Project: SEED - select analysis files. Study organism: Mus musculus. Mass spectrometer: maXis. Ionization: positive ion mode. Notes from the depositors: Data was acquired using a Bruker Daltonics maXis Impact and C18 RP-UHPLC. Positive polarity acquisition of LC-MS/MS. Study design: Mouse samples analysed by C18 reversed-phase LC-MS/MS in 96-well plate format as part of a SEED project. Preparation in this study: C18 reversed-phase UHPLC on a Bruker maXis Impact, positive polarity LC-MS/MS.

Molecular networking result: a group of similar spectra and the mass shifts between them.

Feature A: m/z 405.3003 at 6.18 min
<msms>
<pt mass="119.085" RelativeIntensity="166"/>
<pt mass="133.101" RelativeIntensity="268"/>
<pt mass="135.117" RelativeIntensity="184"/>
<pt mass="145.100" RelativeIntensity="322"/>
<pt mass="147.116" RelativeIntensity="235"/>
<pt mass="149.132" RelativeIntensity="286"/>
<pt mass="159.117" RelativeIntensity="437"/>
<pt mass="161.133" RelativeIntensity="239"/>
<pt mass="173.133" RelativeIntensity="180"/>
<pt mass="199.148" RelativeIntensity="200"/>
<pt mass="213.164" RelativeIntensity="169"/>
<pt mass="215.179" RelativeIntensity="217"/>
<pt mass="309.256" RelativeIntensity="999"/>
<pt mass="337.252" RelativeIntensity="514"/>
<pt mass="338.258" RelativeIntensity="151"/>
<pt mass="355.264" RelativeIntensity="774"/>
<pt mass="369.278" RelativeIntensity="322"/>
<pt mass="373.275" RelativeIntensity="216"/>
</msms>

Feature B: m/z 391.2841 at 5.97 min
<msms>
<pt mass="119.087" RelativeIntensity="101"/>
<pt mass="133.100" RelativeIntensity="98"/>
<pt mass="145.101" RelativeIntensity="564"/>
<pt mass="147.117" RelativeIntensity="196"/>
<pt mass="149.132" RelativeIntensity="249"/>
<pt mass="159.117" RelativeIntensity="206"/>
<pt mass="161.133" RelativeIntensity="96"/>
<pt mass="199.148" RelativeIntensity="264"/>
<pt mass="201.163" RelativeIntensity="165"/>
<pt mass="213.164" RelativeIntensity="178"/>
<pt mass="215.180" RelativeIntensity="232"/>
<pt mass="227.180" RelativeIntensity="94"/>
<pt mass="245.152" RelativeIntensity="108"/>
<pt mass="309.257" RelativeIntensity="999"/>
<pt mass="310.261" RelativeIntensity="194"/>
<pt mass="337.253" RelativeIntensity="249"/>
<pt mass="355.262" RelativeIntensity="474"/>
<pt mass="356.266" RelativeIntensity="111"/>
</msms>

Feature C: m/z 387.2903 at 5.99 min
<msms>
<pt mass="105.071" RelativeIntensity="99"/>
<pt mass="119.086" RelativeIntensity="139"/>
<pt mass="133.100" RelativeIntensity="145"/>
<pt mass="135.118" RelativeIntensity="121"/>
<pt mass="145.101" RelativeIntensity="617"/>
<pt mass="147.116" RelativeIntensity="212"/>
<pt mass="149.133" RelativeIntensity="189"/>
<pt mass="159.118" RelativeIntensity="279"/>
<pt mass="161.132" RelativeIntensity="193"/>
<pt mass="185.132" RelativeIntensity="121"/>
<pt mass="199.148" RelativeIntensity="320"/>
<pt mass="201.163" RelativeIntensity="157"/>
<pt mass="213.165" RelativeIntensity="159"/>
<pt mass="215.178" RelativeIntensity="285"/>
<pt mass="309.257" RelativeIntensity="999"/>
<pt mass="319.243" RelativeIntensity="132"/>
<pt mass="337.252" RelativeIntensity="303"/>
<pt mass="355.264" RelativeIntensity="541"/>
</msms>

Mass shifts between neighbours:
B to A: +14.016, +CH2
C to A: +18.010, +H2O

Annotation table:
B: Neutral losses: H4O2 (two waters) to 355.262. C24H38O4, seen as [M+H]+. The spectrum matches 12-Ketolithocholic acid, C12CC(=O)C3(C)C(C(C)CCC(=O)O)CCC3C1CCC1CC(O)CCC12C (MSI level 2).
A: [M+H]+ of methyl (3alpha)-3-hydroxy-12-oxocholan-24-oate (C25H40O4); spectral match. COC(=O)CCC(C)C1CCC2C3CCC4CC(O)CCC4(C)C3CC(=O)C12C Isomers are not excluded.
C: The ion is C25H39O3+.
